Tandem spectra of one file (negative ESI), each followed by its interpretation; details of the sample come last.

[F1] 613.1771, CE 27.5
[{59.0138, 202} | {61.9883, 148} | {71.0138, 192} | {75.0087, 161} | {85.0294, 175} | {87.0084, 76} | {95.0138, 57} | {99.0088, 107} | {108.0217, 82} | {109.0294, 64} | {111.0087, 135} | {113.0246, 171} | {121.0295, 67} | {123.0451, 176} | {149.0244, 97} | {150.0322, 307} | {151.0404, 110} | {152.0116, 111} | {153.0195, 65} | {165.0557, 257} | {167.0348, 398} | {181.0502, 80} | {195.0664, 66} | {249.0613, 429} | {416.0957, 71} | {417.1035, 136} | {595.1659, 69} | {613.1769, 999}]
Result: Composition C27H33O16-; not identified further. Class: Lignan glycosides.
Peaks:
m/z 59.0138 C2H3O2-
m/z 71.0138 C3H3O2-
m/z 75.0087 C2H3O3-
m/z 85.0294 C4H5O2-
m/z 87.0084 C3H3O3-
m/z 95.0138 C5H3O2-
m/z 99.0088 C4H3O3-
m/z 108.0217 C6H4O2-•
m/z 109.0294 C6H5O2-
m/z 111.0087 C5H3O3-
m/z 113.0246 C5H5O3-
m/z 121.0295 C7H5O2-
m/z 123.0451 C7H7O2-
m/z 149.0244 C8H5O3-
m/z 150.0322 C8H6O3-•
m/z 151.0404 C8H7O3-
m/z 152.0116 C7H4O4-•
m/z 153.0195 C7H5O4-
m/z 165.0557 C9H9O3-
m/z 167.0348 C8H7O4-
m/z 181.0502 C9H9O4-
m/z 195.0664 C10H11O4-
m/z 249.0613 C9H13O8-
m/z 416.0957 C17H20O12-•
m/z 417.1035 C17H21O12- (C10H12O4 lost)
m/z 595.1659 C27H31O15- (H2O lost)
m/z 613.1769 precursor

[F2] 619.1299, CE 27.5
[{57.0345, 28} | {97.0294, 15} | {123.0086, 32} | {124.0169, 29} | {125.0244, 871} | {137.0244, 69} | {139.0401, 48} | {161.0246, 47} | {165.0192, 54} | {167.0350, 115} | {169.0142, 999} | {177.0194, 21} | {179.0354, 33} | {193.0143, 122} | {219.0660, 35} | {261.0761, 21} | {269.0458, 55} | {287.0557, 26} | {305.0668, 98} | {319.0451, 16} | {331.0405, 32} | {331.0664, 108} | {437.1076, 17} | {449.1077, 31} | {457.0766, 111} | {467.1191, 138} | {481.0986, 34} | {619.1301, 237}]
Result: Ion C28H27O16-, likely [M-H]- of C28H28O16; structure open.
Peaks:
m/z 125.0244 C6H5O3-
m/z 137.0244 C7H5O3-
m/z 139.0401 C7H7O3-
m/z 161.0246 C9H5O3-
m/z 165.0192 C8H5O4-
m/z 167.0350 C8H7O4-
m/z 169.0142 C7H5O5-
m/z 193.0143 C9H5O5-
m/z 269.0458 C15H9O5-
m/z 305.0668 C15H13O7-
m/z 331.0664 C13H15O10-
m/z 457.0766 C22H17O11- (C6H10O5 lost)
m/z 467.1191 C21H23O12- (C7H4O4 lost)
m/z 619.1301 precursor
Chance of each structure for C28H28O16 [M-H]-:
O=C(OC1Cc2c(O)cc(O)cc2OC1c1cc(O)c(OC2OC(CO)C(O)C(O)C2O)c(O)c1)c1cc(O)c(O)c(O)c1: 0.08
O=C(OC1Cc2c(O)cc(O)cc2OC1c1cc(O)c(O)c(O)c1)c1cc(O)c(OC2OC(CO)C(O)C(O)C2O)c(O)c1: 0.08
O=C(OC1Cc2c(OC3OC(CO)C(O)C(O)C3O)cc(O)cc2OC1c1cc(O)c(O)c(O)c1)c1cc(O)c(O)c(O)c1: 0.04
other: 0.80

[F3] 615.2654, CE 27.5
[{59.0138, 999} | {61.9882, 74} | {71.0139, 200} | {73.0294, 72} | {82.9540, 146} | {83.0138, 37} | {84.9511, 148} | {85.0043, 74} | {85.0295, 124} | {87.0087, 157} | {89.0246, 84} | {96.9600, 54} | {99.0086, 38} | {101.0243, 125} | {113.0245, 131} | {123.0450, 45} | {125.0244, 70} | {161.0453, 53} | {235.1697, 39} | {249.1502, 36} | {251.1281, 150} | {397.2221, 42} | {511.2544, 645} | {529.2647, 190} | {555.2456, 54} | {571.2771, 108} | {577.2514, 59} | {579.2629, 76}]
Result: Ion C29H43O14-, likely [M-H]- of C29H44O14; structure open.
Peaks:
m/z 59.0138 C2H3O2-
m/z 71.0139 C3H3O2-
m/z 73.0294 C3H5O2-
m/z 85.0295 C4H5O2-
m/z 87.0087 C3H3O3-
m/z 89.0246 C3H5O3-
m/z 101.0243 C4H5O3-
m/z 113.0245 C5H5O3-
m/z 123.0450 C7H7O2-
m/z 125.0244 C6H5O3-
m/z 161.0453 C6H9O5-
m/z 251.1281 C14H19O4-
m/z 397.2221 C21H33O7-
m/z 511.2544 C26H39O10- (C3H4O4 lost)
m/z 529.2647 C26H41O11- (C3H2O3 lost)
m/z 555.2456 C27H39O12- (C2H4O2 lost)
m/z 571.2771 C28H43O12- (CO2 lost)
m/z 577.2514 C26H41O14- (C3H2 lost)

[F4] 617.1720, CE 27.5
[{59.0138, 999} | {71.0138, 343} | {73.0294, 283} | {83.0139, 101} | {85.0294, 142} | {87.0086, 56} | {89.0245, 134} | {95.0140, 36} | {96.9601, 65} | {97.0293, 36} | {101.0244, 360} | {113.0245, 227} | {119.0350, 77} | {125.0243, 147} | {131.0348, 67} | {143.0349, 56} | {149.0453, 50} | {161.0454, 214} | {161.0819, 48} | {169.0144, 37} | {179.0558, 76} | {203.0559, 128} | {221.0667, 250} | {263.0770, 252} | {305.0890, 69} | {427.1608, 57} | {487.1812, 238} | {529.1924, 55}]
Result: Best ion formula, uncertain: C26H33O17-.
Peaks:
m/z 59.0138 C2H3O2-
m/z 71.0138 C3H3O2-
m/z 73.0294 C3H5O2-
m/z 83.0139 C4H3O2-
m/z 85.0294 C4H5O2-
m/z 87.0086 C3H3O3-
m/z 89.0245 C3H5O3-
m/z 101.0244 C4H5O3-
m/z 113.0245 C5H5O3-
m/z 119.0350 C4H7O4-
m/z 125.0243 C6H5O3-
m/z 131.0348 C5H7O4-
m/z 143.0349 C6H7O4-
m/z 149.0453 C5H9O5-
m/z 161.0454 C6H9O5-
m/z 161.0819 C7H13O4-
m/z 179.0558 C6H11O6-
m/z 203.0559 C8H11O6-
m/z 221.0667 C8H13O7-
m/z 263.0770 C10H15O8-
m/z 305.0890 C12H17O9-
m/z 427.1608 C20H27O10- (C6H6O7 lost)
m/z 487.1812 C22H31O12- (C4H2O5 lost)
m/z 529.1924 C24H33O13- (C2O4 lost)

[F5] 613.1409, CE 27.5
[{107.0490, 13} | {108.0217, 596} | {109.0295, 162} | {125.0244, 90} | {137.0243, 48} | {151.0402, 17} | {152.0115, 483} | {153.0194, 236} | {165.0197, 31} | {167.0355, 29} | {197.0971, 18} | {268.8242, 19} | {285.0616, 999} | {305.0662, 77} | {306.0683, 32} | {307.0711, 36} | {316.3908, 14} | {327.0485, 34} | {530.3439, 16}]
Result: Composition C26H29O17-; not identified further.
Peaks:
m/z 108.0217 C6H4O2-•
m/z 109.0295 C6H5O2-
m/z 125.0244 C6H5O3-
m/z 137.0243 C7H5O3-
m/z 152.0115 C7H4O4-•
m/z 153.0194 C7H5O4-
m/z 285.0616 C12H13O8-
m/z 305.0662 C15H13O7-

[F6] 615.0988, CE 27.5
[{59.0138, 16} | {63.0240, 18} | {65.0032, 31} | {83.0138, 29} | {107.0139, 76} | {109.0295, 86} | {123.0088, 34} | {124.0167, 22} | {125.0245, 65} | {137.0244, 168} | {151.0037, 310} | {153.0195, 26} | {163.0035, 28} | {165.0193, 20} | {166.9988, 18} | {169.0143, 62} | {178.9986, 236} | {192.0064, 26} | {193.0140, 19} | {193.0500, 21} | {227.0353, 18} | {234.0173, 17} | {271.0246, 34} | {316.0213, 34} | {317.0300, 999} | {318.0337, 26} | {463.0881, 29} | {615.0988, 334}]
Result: Gallomyricitrin, C28H24O16, [M-H]-, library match (level 2). SMILES CC1OC(Oc2c(-c3cc(O)c(O)c(O)c3)oc3cc(O)cc(O)c3c2=O)C(OC(=O)c2cc(O)c(O)c(O)c2)C(O)C1O A positional isomer or stereoisomer could give the same spectrum. (Flavonoids). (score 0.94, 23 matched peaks).
Peaks:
m/z 63.0240 C5H3-
m/z 65.0032 C4HO-
m/z 83.0138 C4H3O2-
m/z 109.0295 C6H5O2-
m/z 125.0245 C6H5O3-
m/z 137.0244 C7H5O3-
m/z 165.0193 C8H5O4-
m/z 169.0143 C7H5O5-
m/z 193.0140 C9H5O5-
m/z 227.0353 C13H7O4-
m/z 317.0300 C15H9O8-
m/z 463.0881 C21H19O12- (C7H4O4 lost)
m/z 615.0988 precursor

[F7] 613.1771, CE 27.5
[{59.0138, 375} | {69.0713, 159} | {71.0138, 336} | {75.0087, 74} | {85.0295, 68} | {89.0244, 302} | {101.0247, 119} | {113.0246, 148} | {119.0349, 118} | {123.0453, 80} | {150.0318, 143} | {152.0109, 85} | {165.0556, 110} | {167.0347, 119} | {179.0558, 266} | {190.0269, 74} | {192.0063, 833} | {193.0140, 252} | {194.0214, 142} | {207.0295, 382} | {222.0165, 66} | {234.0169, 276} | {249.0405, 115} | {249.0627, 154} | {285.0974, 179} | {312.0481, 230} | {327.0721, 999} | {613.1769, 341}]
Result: Best ion formula, uncertain: C27H33O16-.
Peaks:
m/z 59.0138 C2H3O2-
m/z 69.0713 C5H9-
m/z 71.0138 C3H3O2-
m/z 75.0087 C2H3O3-
m/z 85.0295 C4H5O2-
m/z 89.0244 C3H5O3-
m/z 101.0247 C4H5O3-
m/z 113.0246 C5H5O3-
m/z 119.0349 C4H7O4-
m/z 123.0453 C7H7O2-
m/z 150.0318 C8H6O3-•
m/z 165.0556 C9H9O3-
m/z 167.0347 C8H7O4-
m/z 179.0558 C6H11O6-
m/z 193.0140 C9H5O5-
m/z 194.0214 C9H6O5-•
m/z 207.0295 C10H7O5-
m/z 234.0169 C11H6O6-•
m/z 249.0405 C12H9O6-
m/z 249.0627 C9H13O8-
m/z 285.0974 C13H17O7-
m/z 312.0481 C13H12O9-•
m/z 327.0721 C14H15O9-
m/z 613.1769 precursor

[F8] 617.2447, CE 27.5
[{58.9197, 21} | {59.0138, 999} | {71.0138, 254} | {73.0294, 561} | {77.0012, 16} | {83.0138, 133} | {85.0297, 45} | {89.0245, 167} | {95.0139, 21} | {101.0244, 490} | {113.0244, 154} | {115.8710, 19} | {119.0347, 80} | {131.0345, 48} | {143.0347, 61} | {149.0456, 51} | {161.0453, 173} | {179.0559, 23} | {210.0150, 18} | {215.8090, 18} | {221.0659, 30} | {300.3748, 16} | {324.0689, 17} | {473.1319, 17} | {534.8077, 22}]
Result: Composition C28H41O15-; not identified further.
Peaks:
m/z 59.0138 C2H3O2-
m/z 71.0138 C3H3O2-
m/z 73.0294 C3H5O2-
m/z 83.0138 C4H3O2-
m/z 85.0297 C4H5O2-
m/z 89.0245 C3H5O3-
m/z 101.0244 C4H5O3-
m/z 113.0244 C5H5O3-
m/z 119.0347 C4H7O4-
m/z 131.0345 C5H7O4-
m/z 143.0347 C6H7O4-
m/z 149.0456 C5H9O5-
m/z 161.0453 C6H9O5-

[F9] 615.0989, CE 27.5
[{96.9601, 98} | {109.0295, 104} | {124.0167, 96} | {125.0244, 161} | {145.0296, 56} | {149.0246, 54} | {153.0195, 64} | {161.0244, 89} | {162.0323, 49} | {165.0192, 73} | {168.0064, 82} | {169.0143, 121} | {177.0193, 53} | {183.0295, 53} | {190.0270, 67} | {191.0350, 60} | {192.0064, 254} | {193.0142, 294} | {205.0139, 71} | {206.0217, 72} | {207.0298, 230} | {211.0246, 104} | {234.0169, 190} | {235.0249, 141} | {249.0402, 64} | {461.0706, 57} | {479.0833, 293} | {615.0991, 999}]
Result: Ion C28H23O16-, likely [M-H]- of C28H24O16; structure open.
Peaks:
m/z 109.0295 C6H5O2-
m/z 124.0167 C6H4O3-•
m/z 125.0244 C6H5O3-
m/z 145.0296 C9H5O2-
m/z 149.0246 C8H5O3-
m/z 153.0195 C7H5O4-
m/z 161.0244 C9H5O3-
m/z 162.0323 C9H6O3-•
m/z 165.0192 C8H5O4-
m/z 168.0064 C7H4O5-•
m/z 169.0143 C7H5O5-
m/z 177.0193 C9H5O4-
m/z 183.0295 C8H7O5-
m/z 190.0270 C10H6O4-•
m/z 191.0350 C10H7O4-
m/z 193.0142 C9H5O5-
m/z 206.0217 C10H6O5-•
m/z 207.0298 C10H7O5-
m/z 211.0246 C9H7O6-
m/z 234.0169 C11H6O6-•
m/z 235.0249 C11H7O6-
m/z 249.0402 C12H9O6-
m/z 479.0833 C21H19O13- (C7H4O3 lost)
m/z 615.0991 precursor
Chance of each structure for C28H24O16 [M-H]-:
COc1c(O)cc2c(c1O)C1OC(COC(=O)c3ccc(O)c(O)c3)C(O)C(OC(=O)c3cc(O)c(O)c(O)c3)C1OC2=O (in silico): 0.07
COc1c(O)cc2c(c1O)C1OC(COC(=O)c3cc(O)c(O)c(O)c3)C(OC(=O)c3ccc(O)c(O)c3)C(O)C1OC2=O (in silico): 0.04
other: 0.89

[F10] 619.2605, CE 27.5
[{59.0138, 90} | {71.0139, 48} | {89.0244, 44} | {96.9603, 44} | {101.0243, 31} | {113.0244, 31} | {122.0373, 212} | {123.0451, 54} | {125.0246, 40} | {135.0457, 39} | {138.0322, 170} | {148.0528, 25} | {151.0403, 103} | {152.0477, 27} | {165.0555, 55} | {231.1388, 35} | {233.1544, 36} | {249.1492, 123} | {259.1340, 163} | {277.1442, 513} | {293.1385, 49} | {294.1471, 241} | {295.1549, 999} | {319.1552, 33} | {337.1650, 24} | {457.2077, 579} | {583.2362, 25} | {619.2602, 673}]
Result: Composition C28H43O15-; not identified further.
Peaks:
m/z 59.0138 C2H3O2-
m/z 71.0139 C3H3O2-
m/z 89.0244 C3H5O3-
m/z 122.0373 C7H6O2-•
m/z 123.0451 C7H7O2-
m/z 125.0246 C6H5O3-
m/z 138.0322 C7H6O3-•
m/z 151.0403 C8H7O3-
m/z 165.0555 C9H9O3-
m/z 249.1492 C15H21O3-
m/z 259.1340 C16H19O3-
m/z 277.1442 C16H21O4-
m/z 294.1471 C16H22O5-•
m/z 295.1549 C16H23O5-
m/z 457.2077 C22H33O10- (C6H10O5 lost)
m/z 619.2602 precursor

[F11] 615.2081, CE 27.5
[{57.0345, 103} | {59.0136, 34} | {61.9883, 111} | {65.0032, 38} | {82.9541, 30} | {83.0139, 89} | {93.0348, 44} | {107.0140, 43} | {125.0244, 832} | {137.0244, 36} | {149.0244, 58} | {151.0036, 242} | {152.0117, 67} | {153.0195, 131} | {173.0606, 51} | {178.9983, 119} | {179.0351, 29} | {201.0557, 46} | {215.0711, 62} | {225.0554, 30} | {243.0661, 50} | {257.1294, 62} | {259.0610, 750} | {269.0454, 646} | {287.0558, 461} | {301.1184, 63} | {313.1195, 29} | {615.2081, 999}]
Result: Composition C31H35O13-; not identified further.
Peaks:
m/z 57.0345 C3H5O-
m/z 59.0136 C2H3O2-
m/z 65.0032 C4HO-
m/z 83.0139 C4H3O2-
m/z 93.0348 C6H5O-
m/z 125.0244 C6H5O3-
m/z 137.0244 C7H5O3-
m/z 149.0244 C8H5O3-
m/z 153.0195 C7H5O4-
m/z 173.0606 C11H9O2-
m/z 201.0557 C12H9O3-
m/z 215.0711 C13H11O3-
m/z 243.0661 C14H11O4-
m/z 259.0610 C14H11O5-
m/z 269.0454 C15H9O5-
m/z 287.0558 C15H11O6-
m/z 615.2081 precursor

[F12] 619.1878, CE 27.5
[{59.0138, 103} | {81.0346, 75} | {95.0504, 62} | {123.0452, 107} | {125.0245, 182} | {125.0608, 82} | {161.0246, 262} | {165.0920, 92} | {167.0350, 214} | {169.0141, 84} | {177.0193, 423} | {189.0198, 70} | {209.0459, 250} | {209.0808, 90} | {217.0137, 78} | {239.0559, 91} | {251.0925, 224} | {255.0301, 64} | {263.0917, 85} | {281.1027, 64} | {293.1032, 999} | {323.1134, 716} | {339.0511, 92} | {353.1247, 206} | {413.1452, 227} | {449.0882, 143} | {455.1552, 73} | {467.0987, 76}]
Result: Ion C26H35O17-, likely [M-H]- of C26H36O17; structure open. Class: Organooxygen compounds.
Peaks:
m/z 59.0138 C2H3O2-
m/z 81.0346 C5H5O-
m/z 95.0504 C6H7O-
m/z 123.0452 C7H7O2-
m/z 125.0245 C6H5O3-
m/z 125.0608 C7H9O2-
m/z 161.0246 C9H5O3-
m/z 165.0920 C10H13O2-
m/z 167.0350 C8H7O4-
m/z 169.0141 C7H5O5-
m/z 177.0193 C9H5O4-
m/z 209.0459 C10H9O5-
m/z 239.0559 C11H11O6-
m/z 251.0925 C13H15O5-
m/z 263.0917 C14H15O5-
m/z 281.1027 C14H17O6-
m/z 293.1032 C15H17O6-
m/z 323.1134 C16H19O7-
m/z 339.0511 C18H11O7-
m/z 353.1247 C17H21O8-
m/z 413.1452 C19H25O10-
m/z 455.1552 C21H27O11- (C5H8O6 lost)

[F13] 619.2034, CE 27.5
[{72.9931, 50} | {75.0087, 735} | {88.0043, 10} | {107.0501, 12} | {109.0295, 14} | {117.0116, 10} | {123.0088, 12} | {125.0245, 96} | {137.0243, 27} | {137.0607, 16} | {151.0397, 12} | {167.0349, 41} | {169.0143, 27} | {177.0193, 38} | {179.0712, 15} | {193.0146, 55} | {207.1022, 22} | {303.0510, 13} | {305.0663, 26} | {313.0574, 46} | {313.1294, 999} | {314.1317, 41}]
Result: Best formula C30H36O14 as [M-H]-; not identified further.
Peaks:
m/z 72.9931 C2HO3-
m/z 75.0087 C2H3O3-
m/z 125.0245 C6H5O3-
m/z 167.0349 C8H7O4-
m/z 193.0146 C9H5O5-
m/z 313.0574 C13H13O9-
m/z 313.1294 C15H21O7-

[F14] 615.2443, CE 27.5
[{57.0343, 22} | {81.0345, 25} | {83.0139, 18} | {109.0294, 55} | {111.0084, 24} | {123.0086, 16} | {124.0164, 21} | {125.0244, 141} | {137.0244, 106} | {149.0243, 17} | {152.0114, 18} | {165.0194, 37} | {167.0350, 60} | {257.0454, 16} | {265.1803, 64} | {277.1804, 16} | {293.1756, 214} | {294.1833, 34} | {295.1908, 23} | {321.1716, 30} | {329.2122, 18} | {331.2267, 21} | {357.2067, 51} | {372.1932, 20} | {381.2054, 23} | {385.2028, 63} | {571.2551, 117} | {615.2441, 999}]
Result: Best ion formula, uncertain: C32H39O12-.
Peaks:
m/z 57.0343 C3H5O-
m/z 81.0345 C5H5O-
m/z 83.0139 C4H3O2-
m/z 109.0294 C6H5O2-
m/z 111.0084 C5H3O3-
m/z 125.0244 C6H5O3-
m/z 137.0244 C7H5O3-
m/z 149.0243 C8H5O3-
m/z 165.0194 C8H5O4-
m/z 167.0350 C8H7O4-
m/z 257.0454 C14H9O5-
m/z 265.1803 C16H25O3-
m/z 277.1804 C17H25O3-
m/z 293.1756 C17H25O4-
m/z 294.1833 C17H26O4-•
m/z 295.1908 C17H27O4-
m/z 321.1716 C18H25O5-
m/z 329.2122 C21H29O3-
m/z 357.2067 C22H29O4-
m/z 385.2028 C23H29O5-
m/z 571.2551 C31H39O10- (CO2 lost)
m/z 615.2441 precursor

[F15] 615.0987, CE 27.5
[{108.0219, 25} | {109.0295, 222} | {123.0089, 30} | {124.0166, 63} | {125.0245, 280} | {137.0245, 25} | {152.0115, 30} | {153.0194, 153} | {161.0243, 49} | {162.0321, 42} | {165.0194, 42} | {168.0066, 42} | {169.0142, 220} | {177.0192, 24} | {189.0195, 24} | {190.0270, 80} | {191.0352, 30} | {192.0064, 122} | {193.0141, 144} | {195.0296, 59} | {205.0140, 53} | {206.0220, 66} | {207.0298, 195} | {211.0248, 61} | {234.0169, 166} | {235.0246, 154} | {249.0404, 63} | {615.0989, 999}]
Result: Ion C28H23O16-, likely [M-H]- of C28H24O16; structure open.
Peaks:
m/z 109.0295 C6H5O2-
m/z 124.0166 C6H4O3-•
m/z 125.0245 C6H5O3-
m/z 137.0245 C7H5O3-
m/z 152.0115 C7H4O4-•
m/z 153.0194 C7H5O4-
m/z 161.0243 C9H5O3-
m/z 162.0321 C9H6O3-•
m/z 165.0194 C8H5O4-
m/z 168.0066 C7H4O5-•
m/z 169.0142 C7H5O5-
m/z 177.0192 C9H5O4-
m/z 190.0270 C10H6O4-•
m/z 191.0352 C10H7O4-
m/z 193.0141 C9H5O5-
m/z 195.0296 C9H7O5-
m/z 206.0220 C10H6O5-•
m/z 207.0298 C10H7O5-
m/z 211.0248 C9H7O6-
m/z 234.0169 C11H6O6-•
m/z 235.0246 C11H7O6-
m/z 249.0404 C12H9O6-
m/z 615.0989 precursor

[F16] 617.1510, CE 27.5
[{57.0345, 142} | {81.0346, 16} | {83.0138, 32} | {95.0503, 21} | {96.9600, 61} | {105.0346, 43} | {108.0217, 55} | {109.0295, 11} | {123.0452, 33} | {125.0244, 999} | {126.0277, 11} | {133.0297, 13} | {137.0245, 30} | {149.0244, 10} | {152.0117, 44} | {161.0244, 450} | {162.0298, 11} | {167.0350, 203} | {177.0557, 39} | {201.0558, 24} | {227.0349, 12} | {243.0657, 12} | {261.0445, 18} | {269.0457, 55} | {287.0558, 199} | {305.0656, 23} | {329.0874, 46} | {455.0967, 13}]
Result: Ion C29H29O15-, likely [M-H]- of C29H30O15; structure open.
Peaks:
m/z 57.0345 C3H5O-
m/z 105.0346 C7H5O-
m/z 125.0244 C6H5O3-
m/z 161.0244 C9H5O3-
m/z 167.0350 C8H7O4-
m/z 269.0457 C15H9O5-
m/z 287.0558 C15H11O6-
m/z 329.0874 C14H17O9-

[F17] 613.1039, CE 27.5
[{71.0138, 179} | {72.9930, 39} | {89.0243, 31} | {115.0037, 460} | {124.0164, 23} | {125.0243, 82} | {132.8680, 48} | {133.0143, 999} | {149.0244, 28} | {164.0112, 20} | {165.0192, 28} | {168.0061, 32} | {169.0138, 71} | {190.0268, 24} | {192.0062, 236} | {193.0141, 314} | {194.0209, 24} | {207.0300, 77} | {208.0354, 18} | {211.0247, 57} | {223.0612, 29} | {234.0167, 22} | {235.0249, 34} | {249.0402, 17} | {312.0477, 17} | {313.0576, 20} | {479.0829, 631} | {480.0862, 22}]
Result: Formula C25H26O18 ([M-H]-), rings plus double bonds: 13. No structure assigned.
Peaks:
m/z 71.0138 C3H3O2-
m/z 115.0037 C4H3O4-
m/z 125.0243 C6H5O3-
m/z 133.0143 C4H5O5-
m/z 169.0138 C7H5O5-
m/z 193.0141 C9H5O5-
m/z 207.0300 C10H7O5-
m/z 211.0247 C9H7O6-
m/z 479.0829 C21H19O13- (C4H6O5 lost)

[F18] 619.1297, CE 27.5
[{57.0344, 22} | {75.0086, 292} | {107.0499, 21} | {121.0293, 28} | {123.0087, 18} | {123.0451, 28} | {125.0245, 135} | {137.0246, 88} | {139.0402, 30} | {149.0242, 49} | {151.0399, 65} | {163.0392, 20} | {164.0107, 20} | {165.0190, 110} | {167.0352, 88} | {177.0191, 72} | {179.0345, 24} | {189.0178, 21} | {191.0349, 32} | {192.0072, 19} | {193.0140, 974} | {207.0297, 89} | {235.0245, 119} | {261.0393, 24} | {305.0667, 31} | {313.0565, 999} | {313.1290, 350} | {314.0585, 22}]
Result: Best ion formula, uncertain: C28H27O16-.
Peaks:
m/z 75.0086 C2H3O3-
m/z 125.0245 C6H5O3-
m/z 137.0246 C7H5O3-
m/z 149.0242 C8H5O3-
m/z 151.0399 C8H7O3-
m/z 165.0190 C8H5O4-
m/z 167.0352 C8H7O4-
m/z 177.0191 C9H5O4-
m/z 193.0140 C9H5O5-
m/z 207.0297 C10H7O5-
m/z 235.0245 C11H7O6-
m/z 313.0565 C13H13O9-

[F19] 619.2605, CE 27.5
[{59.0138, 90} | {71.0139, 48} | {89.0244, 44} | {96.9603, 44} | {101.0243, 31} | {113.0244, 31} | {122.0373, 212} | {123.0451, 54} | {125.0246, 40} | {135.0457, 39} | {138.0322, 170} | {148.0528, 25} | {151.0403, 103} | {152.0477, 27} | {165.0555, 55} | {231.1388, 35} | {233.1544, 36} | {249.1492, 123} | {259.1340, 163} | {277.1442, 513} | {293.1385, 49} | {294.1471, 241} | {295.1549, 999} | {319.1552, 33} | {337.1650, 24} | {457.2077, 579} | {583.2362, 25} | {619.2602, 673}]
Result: Composition C28H43O15-; not identified further.
Peaks:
m/z 59.0138 C2H3O2-
m/z 71.0139 C3H3O2-
m/z 89.0244 C3H5O3-
m/z 122.0373 C7H6O2-•
m/z 123.0451 C7H7O2-
m/z 125.0246 C6H5O3-
m/z 138.0322 C7H6O3-•
m/z 151.0403 C8H7O3-
m/z 165.0555 C9H9O3-
m/z 249.1492 C15H21O3-
m/z 259.1340 C16H19O3-
m/z 277.1442 C16H21O4-
m/z 294.1471 C16H22O5-•
m/z 295.1549 C16H23O5-
m/z 457.2077 C22H33O10- (C6H10O5 lost)
m/z 619.2602 precursor

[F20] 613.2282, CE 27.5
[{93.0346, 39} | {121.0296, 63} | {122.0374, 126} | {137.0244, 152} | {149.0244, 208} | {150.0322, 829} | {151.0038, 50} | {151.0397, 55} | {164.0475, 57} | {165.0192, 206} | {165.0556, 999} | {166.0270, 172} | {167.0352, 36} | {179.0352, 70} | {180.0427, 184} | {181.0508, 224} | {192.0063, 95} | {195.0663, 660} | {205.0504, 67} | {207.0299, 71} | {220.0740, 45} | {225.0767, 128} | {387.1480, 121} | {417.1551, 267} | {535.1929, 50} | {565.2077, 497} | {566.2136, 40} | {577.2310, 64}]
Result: Composition C32H37O12-; not identified further. Class: Furanoid lignans.
Peaks:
m/z 121.0296 C7H5O2-
m/z 122.0374 C7H6O2-•
m/z 137.0244 C7H5O3-
m/z 149.0244 C8H5O3-
m/z 150.0322 C8H6O3-•
m/z 151.0397 C8H7O3-
m/z 165.0192 C8H5O4-
m/z 165.0556 C9H9O3-
m/z 166.0270 C8H6O4-•
m/z 179.0352 C9H7O4-
m/z 180.0427 C9H8O4-•
m/z 181.0508 C9H9O4-
m/z 195.0663 C10H11O4-
m/z 205.0504 C11H9O4-
m/z 207.0299 C10H7O5-
m/z 225.0767 C11H13O5-
m/z 417.1551 C22H25O8- (C10H12O4 lost)
m/z 565.2077 C31H33O10- (CH4O2 lost)

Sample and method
Study organism: Ardisia japonica
Acquired on: Q Exactive
Project: Reference metabolome of Ardisia japonica, several tissues, redundant spectra removed
